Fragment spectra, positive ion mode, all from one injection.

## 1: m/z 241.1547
- 241.156  100 [precursor]
- 86.098  76 [C5H12N+]
- 100.076  72 [C5H10NO+]
- 82.066  37 [C5H8N+]
- 213.161  25 [C11H21N2O2+ (CO lost)]
- 72.084  15
- 98.056  14
- 70.068  12
- 190.997  6
- 115.053  2
- 72.937  2
Interpretation: Likely formula C12H20N2O3 ([M+H]+, ion C12H21N2O3+). Class: Carboxylic acids and derivatives. Confidence 0.93. Retention 10.0 min.
Ranked candidates for C12H20N2O3 [M+H]+: CCC(C)C1NC(=O)C2(CCOCC2)NC1=O (7%) | CCCCC1NC(=O)C2CC(CO)CN2C1=O (in silico) (3%) | not listed (90%)

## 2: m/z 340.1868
- 116.071  100 [C5H10NO2+]
- 70.068  74
- 197.128  67 [C10H17N2O2+]
- 86.100  50
- 84.045  32 [C4H6NO+]
- 129.064  28
- 265.103  12
- 141.057  8
- 169.135  5 [C9H17N2O+]
- 69.076  4
- 235.129  3
Interpretation: Likely formula C16H25N3O5 ([M+H]+, ion C16H26N3O5+). Confidence 0.92. Retention 10.0 min.
Ranked candidates for C16H25N3O5 [M+H]+: CCC(C)C(NC(=O)C1CCC(=O)N1)C(=O)N1CCCC1C(=O)O (53%) | CC(C)CC(NC(=O)C1CCC(=O)N1)C(=O)N1CCCC1C(=O)O (11%) | not listed (36%)

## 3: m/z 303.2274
- 86.097  100 [C5H12N+]
- 190.136  35 [C13H18O+•]
- 69.070  20 [C5H9+]
- 199.178  20
- 190.149  13
- 158.092  9
- 143.124  8
- 201.092  7
- 118.037  5
- 257.077  4
- 199.186  3
- 197.069  3
- 168.960  3
- 144.115  3
Interpretation: Likely formula C15H30N2O4 ([M+H]+, ion C15H31N2O4+). Class: Carboxylic acids and derivatives. Confidence 0.94. Retention 10.1 min.
Ranked candidates for C15H30N2O4 [M+H]+: CCC(C)C(N)C(=O)NC(C(=O)OCCCO)C(C)CC (in silico) (10%) | not listed (90%)

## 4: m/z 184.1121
- 168.080  100 [C12H10N+ (CH4 lost)]
- 167.072  67
- 154.064  44 [C11H8N+ (C2H6 lost)]
- 169.087  32
- 166.069  23
- 127.055  14 [C10H7+ (C3H7N lost)]
- 184.112  13 [precursor]
- 155.073  11 [C11H9N+•]
- 141.070  11 [C11H9+ (C2H5N lost)]
- 128.061  10
- 130.066  10 [C9H8N+ (C4H6 lost)]
- 128.051  9
- 115.054  9 [C9H7+ (C4H7N lost)]
- 139.054  8 [C11H7+ (C2H7N lost)]
Interpretation: Likely formula C13H13N ([M+H]+, ion C13H14N+). Confidence 0.93. Retention 10.2 min.

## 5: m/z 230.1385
- 99.045  100 [C5H7O2+]
- 71.051  40
- 86.098  30 [C5H12N+]
- 130.063  6
- 130.902  4
- 184.135  4 [C10H18NO2+ (CH2O2 lost)]
- 69.073  3
- 184.080  3
- 132.093  3
- 230.140  3 [precursor]
- 73.069  3
- 72.936  2
Interpretation: Likely formula C11H19NO4 ([M+H]+, ion C11H20NO4+). Class: Carboxylic acids and derivatives. Confidence 0.98. Retention 10.2 min.
Ranked candidates for C11H19NO4 [M+H]+: 4-methyl-2-(4-oxopentanoylamino)pentanoic acid, CC(=O)CCC(=O)NC(CC(C)C)C(=O)O (28%) | not listed (72%)

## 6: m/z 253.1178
- 235.108  100 [C12H15N2O3+ (H2O lost)]
- 161.106  75 [C10H13N2+ (C2H4O4 lost)]
- 147.091  63 [C9H11N2+]
- 207.113  36 [C11H15N2O2+ (CH2O2 lost)]
- 145.075  32
- 217.099  16 [C12H13N2O2+ (2 H2O lost)]
- 146.085  12 [C9H10N2+•]
- 133.079  12
- 189.104  9 [C11H13N2O+ (CH2O2 + H2O lost)]
- 175.085  9
- 132.068  8
- 165.102  7 [C9H13N2O+ (C3H4O3 lost)]
- 162.114  7
- 253.121  6 [precursor]
Interpretation: Likely formula C12H16N2O4 ([M+H]+, ion C12H17N2O4+). Class: Diazines. Confidence 0.97. Retention 10.3 min.
Ranked candidates for C12H16N2O4 [M+H]+: 3-ethyl-2,5-pyrazinedipropanoic acid, CCc1nc(CCC(=O)O)cnc1CCC(=O)O (43%) | Cc1nc(CCC(=O)O)c(C)nc1CCC(=O)O (11%) | O=C(O)CCCc1cnc(CCCC(=O)O)cn1 (in silico) (3%) | not listed (43%)

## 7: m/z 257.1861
- 158.117  100 [C8H16NO2+ (C5H9NO lost)]
- 112.112  30 [C7H14N+]
- 56.053  24
- 72.083  8
- 55.058  8
- 130.121  7
- 86.096  6 [C5H12N+]
- 215.132  6
- 102.054  5 [C4H8NO2+]
- 98.100  5
Interpretation: Likely formula C13H24N2O3 ([M+H]+, ion C13H25N2O3+). Class: Carboxylic acids and derivatives. Confidence 0.95. Retention 10.3 min.
Ranked candidates for C13H24N2O3 [M+H]+: CC(C)CC(NC(C)C(=O)N1CCCC1)C(=O)O (45%) | not listed (55%)

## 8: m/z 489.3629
- 245.186  100 [C12H25N2O3+]
- 146.118  62 [C7H16NO2+]
- 72.083  22
- 171.149  10 [C9H19N2O+]
- 199.144  6 [C10H19N2O2+]
Interpretation: The ion is C24H49N4O6+. Class: Carboxylic acids and derivatives. Confidence 0.99. Retention 10.3 min.

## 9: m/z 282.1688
- 194.117  100 [C11H16NO2+ (C4H8O2 lost)]
- 134.097  29 [C9H12N+]
- 176.109  23
- 148.112  19 [C10H14N+]
- 133.094  13
- 246.112  10
- 134.102  5
- 282.166  5
- 95.059  4
- 152.032  4
- 120.080  3
- 81.072  3
- 264.163  2
Interpretation: Likely formula C15H23NO4 ([M+H]+, ion C15H24NO4+). Confidence 0.94. Retention 10.4 min.

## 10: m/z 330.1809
- 158.097  100 [C11H12N+]
- 143.072  43 [C10H9N+•]
- 168.080  31 [C12H10N+]
- 170.096  14 [C12H12N+]
- 185.107  12 [C12H13N2+]
- 127.086  11 [C6H11N2O+]
- 144.081  11 [C10H10N+]
- 313.153  9
- 130.064  9 [C9H8N+]
- 167.072  9
- 196.076  8 [C13H10NO+]
- 330.178  7 [precursor]
- 184.074  7
- 99.093  6 [C5H11N2+]
Interpretation: Likely formula C18H23N3O3 ([M+H]+, ion C18H24N3O3+). Confidence 1.00. Retention 10.4 min.
Ranked candidates for C18H23N3O3 [M+H]+: CC1NC(C(=O)NC(C(=O)O)C(C)C)Cc2c1[nH]c1ccccc21 (in silico) (13%) | not listed (87%)

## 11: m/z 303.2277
- 86.097  100 [C5H12N+]
- 190.146  70 [C12H18N2+•]
- 285.215  29
- 199.178  15
- 172.125  14 [C13H16+•]
- 69.071  11 [C5H9+]
- 200.127  7
- 172.136  7
- 176.871  5
- 158.097  2
Interpretation: Likely formula C15H30N2O4 ([M+H]+, ion C15H31N2O4+). Class: Carboxylic acids and derivatives. Confidence 0.94. Retention 10.5 min.
Ranked candidates for C15H30N2O4 [M+H]+: CCC(C)C(N)C(=O)NC(C(=O)OCCCO)C(C)CC (in silico) (10%) | not listed (90%)

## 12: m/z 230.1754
- 156.139  100 [C9H18NO+ (C3H6O2 lost)]
- 70.068  13
- 100.079  12
- 138.127  9 [C9H16N+ (C3H8O3 lost)]
- 230.176  9 [precursor]
- 96.082  7 [C6H10N+]
- 148.915  7
- 86.097  7 [C5H12N+]
- 128.139  6
- 193.930  5
- 86.064  5
- 186.091  5
- 71.072  4
- 130.895  3
Interpretation: Likely formula C12H23NO3 ([M+H]+, ion C12H24NO3+). Confidence 0.97. Retention 10.5 min.

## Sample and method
Source given for the study: vinegar
Acquired on: Agilent 5977B,  TripleTOF5600
Sample metadata: material: commercial vinegar
Project: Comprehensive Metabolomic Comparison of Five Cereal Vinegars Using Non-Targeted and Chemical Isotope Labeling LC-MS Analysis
